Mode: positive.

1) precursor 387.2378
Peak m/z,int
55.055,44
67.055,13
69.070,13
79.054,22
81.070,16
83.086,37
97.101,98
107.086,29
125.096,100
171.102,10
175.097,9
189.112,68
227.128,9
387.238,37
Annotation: Composition C20H35O7+; not identified further. (p = 1.00). tR 4.4 min.
Peak assignments: m/z 387.238 precursor | m/z 227.128 C12H19O4+ (loss of C8H16O3) | m/z 189.112 C9H17O4+ (loss of C11H18O3) | m/z 175.097 C8H15O4+ | m/z 171.102 C9H15O3+ | m/z 125.096 C8H13O+ | m/z 107.086 C8H11+ | m/z 97.101 C7H13+ | m/z 83.086 C6H11+ | m/z 81.070 C6H9+ | m/z 79.054 C6H7+ | m/z 69.070 C5H9+ | m/z 67.055 C5H7+ | m/z 55.055 C4H7+

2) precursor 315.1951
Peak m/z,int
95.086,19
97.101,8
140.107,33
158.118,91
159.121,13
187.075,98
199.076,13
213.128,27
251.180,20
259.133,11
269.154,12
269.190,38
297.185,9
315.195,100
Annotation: Composition C20H27O3+; not identified further. (p = 1.00). tR 4.7 min.
Peak assignments: m/z 315.195 precursor | m/z 297.185 C20H25O2+ (loss of H2O) | m/z 269.190 C19H25O+ (loss of CH2O2) | m/z 269.154 C18H21O2+ (loss of C2H6O) | m/z 259.133 C16H19O3+ (loss of C4H8) | m/z 251.180 C19H23+ (loss of CH2O2 + H2O) | m/z 213.128 C15H17O+ (loss of C5H10O2) | m/z 199.076 C13H11O2+ (loss of C7H16O) | m/z 187.075 C12H11O2+ (loss of C8H16O) | m/z 97.101 C7H13+ | m/z 95.086 C7H11+

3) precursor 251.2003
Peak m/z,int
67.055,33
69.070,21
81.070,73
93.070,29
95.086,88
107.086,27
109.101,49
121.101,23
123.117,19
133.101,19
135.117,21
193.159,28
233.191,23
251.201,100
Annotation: Composition C16H27O2+; not identified further. (p = 1.00). tR 4.9 min.
Peak assignments: m/z 251.201 precursor | m/z 233.191 C16H25O+ (loss of H2O) | m/z 193.159 C13H21O+ (loss of C3H6O) | m/z 135.117 C10H15+ (loss of C6H12O2) | m/z 133.101 C10H13+ (loss of C6H14O2) | m/z 123.117 C9H15+ (loss of C7H12O2) | m/z 121.101 C9H13+ (loss of C7H14O2) | m/z 109.101 C8H13+ (loss of C8H14O2) | m/z 107.086 C8H11+ (loss of C8H16O2) | m/z 95.086 C7H11+ (loss of C9H16O2) | m/z 93.070 C7H9+ (loss of C9H18O2) | m/z 81.070 C6H9+ (loss of C10H18O2) | m/z 69.070 C5H9+ (loss of C11H18O2) | m/z 67.055 C5H7+ (loss of C11H20O2)

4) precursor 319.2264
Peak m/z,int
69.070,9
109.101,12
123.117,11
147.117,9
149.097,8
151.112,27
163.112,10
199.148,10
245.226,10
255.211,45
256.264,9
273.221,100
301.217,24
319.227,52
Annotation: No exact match. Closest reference: 7-hydroxy-1,4a-dimethyl-9-oxo-7-propan-2-yl-2,3,4,4b,5,6,10,10a-octahydrophenanthrene-1-carboxylic acid, CC(C)C1(O)C=C2C(=O)CC3C(C)(C(=O)O)CCCC3(C)C2CC1 ([M+H-H2O]+ 317.2111), shifted by +2.0157 (+H2). Ion formula C20H31O3+. Suggests two more hydrogens (a reduced form). Treat the relationship as a lead only. tR 5.1 min.
Peak assignments: m/z 319.227 precursor | m/z 301.217 C20H29O2+ (loss of H2O) | m/z 273.221 C19H29O+ (loss of CH2O2) | m/z 255.211 C19H27+ (loss of CH2O2 + H2O) | m/z 245.226 C18H29+ (loss of C2H2O3) | m/z 199.148 C15H19+ (loss of C5H12O3) | m/z 163.112 C11H15O+ (loss of C9H16O2) | m/z 151.112 C10H15O+ (loss of C10H16O2) | m/z 149.097 C10H13O+ (loss of C10H18O2) | m/z 147.117 C11H15+ (loss of C9H16O3) | m/z 123.117 C9H15+ (loss of C11H16O3) | m/z 109.101 C8H13+

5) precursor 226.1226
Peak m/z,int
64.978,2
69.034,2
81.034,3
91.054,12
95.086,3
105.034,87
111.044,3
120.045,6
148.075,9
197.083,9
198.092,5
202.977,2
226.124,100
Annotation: Likely formula C15H15NO ([M+H]+, ion C15H16NO+). (p = 0.95). tR 5.3 min.
Peak assignments: m/z 226.124 precursor | m/z 198.092 C13H12NO+ (loss of C2H4) | m/z 197.083 C13H11NO+• | m/z 148.075 C9H10NO+ (loss of C6H6) | m/z 120.045 C7H6NO+ (loss of C8H10) | m/z 105.034 C7H5O+ (loss of C8H11N) | m/z 91.054 C7H7+ (loss of C8H9NO)
Chance of each structure for C15H15NO [M+H]+: 0.25 [4-(ethylamino)phenyl]-phenylmethanone, CCNc1ccc(C(=O)c2ccccc2)cc1 | 0.07 [3-(ethylamino)phenyl]-phenylmethanone, CCNc1cccc(C(=O)c2ccccc2)c1 | 0.06 N-ethyl-N-phenylbenzamide, CCN(C(=O)c1ccccc1)c1ccccc1 | 0.62 something else

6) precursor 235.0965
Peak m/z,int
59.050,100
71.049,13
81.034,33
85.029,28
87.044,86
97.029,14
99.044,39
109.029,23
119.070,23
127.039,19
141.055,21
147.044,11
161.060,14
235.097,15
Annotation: Composition C13H15O4+; not identified further. (p = 0.95). tR 5.4 min.
Peak assignments: m/z 235.097 precursor | m/z 161.060 C10H9O2+ (loss of C3H6O2) | m/z 147.044 C9H7O2+ (loss of C4H8O2) | m/z 141.055 C7H9O3+ (loss of C6H6O) | m/z 127.039 C6H7O3+ (loss of C7H8O) | m/z 119.070 C5H11O3+ (loss of C8H4O) | m/z 109.029 C6H5O2+ (loss of C7H10O2) | m/z 99.044 C5H7O2+ (loss of C8H8O2) | m/z 97.029 C5H5O2+ (loss of C8H10O2) | m/z 87.044 C4H7O2+ (loss of C9H8O2) | m/z 85.029 C4H5O2+ (loss of C9H10O2) | m/z 81.034 C5H5O+ (loss of C8H10O3) | m/z 71.049 C4H7O+ (loss of C9H8O3) | m/z 59.050 C3H7O+ (loss of C10H8O3)

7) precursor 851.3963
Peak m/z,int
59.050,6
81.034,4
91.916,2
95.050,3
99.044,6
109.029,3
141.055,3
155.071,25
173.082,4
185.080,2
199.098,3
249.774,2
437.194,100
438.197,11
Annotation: Composition C48H60NaO12+; not identified further. (p = 0.92). tR 5.6 min.
Peak assignments: m/z 173.082 C8H13O4+ | m/z 155.071 C8H11O3+ | m/z 99.044 C5H7O2+ | m/z 81.034 C5H5O+ | m/z 59.050 C3H7O+

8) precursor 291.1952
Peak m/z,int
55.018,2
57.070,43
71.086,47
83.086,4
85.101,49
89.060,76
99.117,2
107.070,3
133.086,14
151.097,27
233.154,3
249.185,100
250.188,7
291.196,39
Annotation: Composition C18H27O3+; not identified further. (p = 0.98). tR 6.1 min.
Peak assignments: m/z 291.196 precursor | m/z 249.185 C16H25O2+ (loss of C2H2O) | m/z 85.101 C6H13+ | m/z 71.086 C5H11+ | m/z 57.070 C4H9+

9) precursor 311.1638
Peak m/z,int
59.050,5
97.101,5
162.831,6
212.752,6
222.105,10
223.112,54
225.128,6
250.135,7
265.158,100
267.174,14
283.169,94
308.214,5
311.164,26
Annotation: Composition C20H23O3+; not identified further. (p = 0.97). tR 6.3 min.
Peak assignments: m/z 311.164 precursor | m/z 283.169 C19H23O2+ (loss of CO) | m/z 267.174 C19H23O+ (loss of CO2) | m/z 265.158 C19H21O+ (loss of CH2O2) | m/z 225.128 C16H17O+ (loss of C4H6O2) | m/z 223.112 C16H15O+ (loss of C4H8O2) | m/z 222.105 C16H14O+• | m/z 97.101 C7H13+ | m/z 59.050 C3H7O+

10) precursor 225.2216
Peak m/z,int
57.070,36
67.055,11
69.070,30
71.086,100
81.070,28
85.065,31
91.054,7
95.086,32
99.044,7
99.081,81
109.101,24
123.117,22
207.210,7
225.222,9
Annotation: Composition C15H29O+; not identified further. (p = 1.00). tR 6.4 min.
Peak assignments: m/z 225.222 precursor | m/z 207.210 C15H27+ (loss of H2O) | m/z 123.117 C9H15+ (loss of C6H14O) | m/z 109.101 C8H13+ (loss of C7H16O) | m/z 99.081 C6H11O+ (loss of C9H18) | m/z 95.086 C7H11+ (loss of C8H18O) | m/z 85.065 C5H9O+ (loss of C10H20) | m/z 81.070 C6H9+ (loss of C9H20O) | m/z 71.086 C5H11+ (loss of C10H18O) | m/z 69.070 C5H9+ (loss of C10H20O) | m/z 67.055 C5H7+ (loss of C10H22O) | m/z 57.070 C4H9+ (loss of C11H20O)

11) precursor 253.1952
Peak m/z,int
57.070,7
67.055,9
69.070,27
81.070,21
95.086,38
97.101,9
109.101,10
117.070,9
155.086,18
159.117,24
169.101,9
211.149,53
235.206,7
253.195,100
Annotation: Composition C19H25+; not identified further. (p = 1.00). tR 6.6 min.
Peak assignments: m/z 253.195 precursor | m/z 211.149 C16H19+ (loss of C3H6) | m/z 169.101 C13H13+ (loss of C6H12) | m/z 159.117 C12H15+ (loss of C7H10) | m/z 155.086 C12H11+ (loss of C7H14) | m/z 117.070 C9H9+ (loss of C10H16) | m/z 109.101 C8H13+ (loss of C11H12) | m/z 97.101 C7H13+ (loss of C12H12) | m/z 95.086 C7H11+ (loss of C12H14) | m/z 81.070 C6H9+ (loss of C13H16) | m/z 69.070 C5H9+ (loss of C14H16) | m/z 67.055 C5H7+ (loss of C14H18) | m/z 57.070 C4H9+ (loss of C15H16)

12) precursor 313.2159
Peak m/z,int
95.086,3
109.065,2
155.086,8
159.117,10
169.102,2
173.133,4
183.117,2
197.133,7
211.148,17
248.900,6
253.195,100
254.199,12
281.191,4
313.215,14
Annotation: Composition C21H29O2+; not identified further. (p = 1.00). tR 6.7 min.
Peak assignments: m/z 313.215 precursor | m/z 253.195 C19H25+ (loss of C2H4O2) | m/z 211.148 C16H19+ (loss of C5H10O2) | m/z 197.133 C15H17+ (loss of C6H12O2) | m/z 173.133 C13H17+ (loss of C8H12O2) | m/z 159.117 C12H15+ (loss of C9H14O2) | m/z 155.086 C12H11+ (loss of C9H18O2)

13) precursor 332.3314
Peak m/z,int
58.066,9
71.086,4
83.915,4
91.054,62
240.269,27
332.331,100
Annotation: Composition C23H42N+; not identified further. (p = 1.00). tR 7.0 min.
Peak assignments: m/z 332.331 precursor | m/z 240.269 C16H34N+ (loss of C7H8) | m/z 91.054 C7H7+ | m/z 71.086 C5H11+ | m/z 58.066 C3H8N+

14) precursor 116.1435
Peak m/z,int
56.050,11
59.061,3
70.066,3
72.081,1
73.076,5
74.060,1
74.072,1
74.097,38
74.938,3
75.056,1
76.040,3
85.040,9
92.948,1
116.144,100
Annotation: Likely formula C7H17N ([M+H]+, ion C7H18N+). (p = 0.96). tR 11.8 min.
Peak assignments: m/z 116.144 precursor | m/z 74.097 C4H12N+ (loss of C3H6)
Chance of each structure for C7H17N [M+H]+: 0.10 N-methyl-N-propan-2-ylpropan-2-amine, CC(C)N(C)C(C)C | 0.90 something else

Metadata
Source: Homo sapiens
Acquired on: Q Exactive
Preparation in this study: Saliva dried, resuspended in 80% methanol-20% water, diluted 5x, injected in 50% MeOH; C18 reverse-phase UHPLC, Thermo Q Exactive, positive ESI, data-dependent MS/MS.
Time: 19:00 h
Material: saliva
Extract: 80% methanol
Data set: SEED - Saliva Dataset
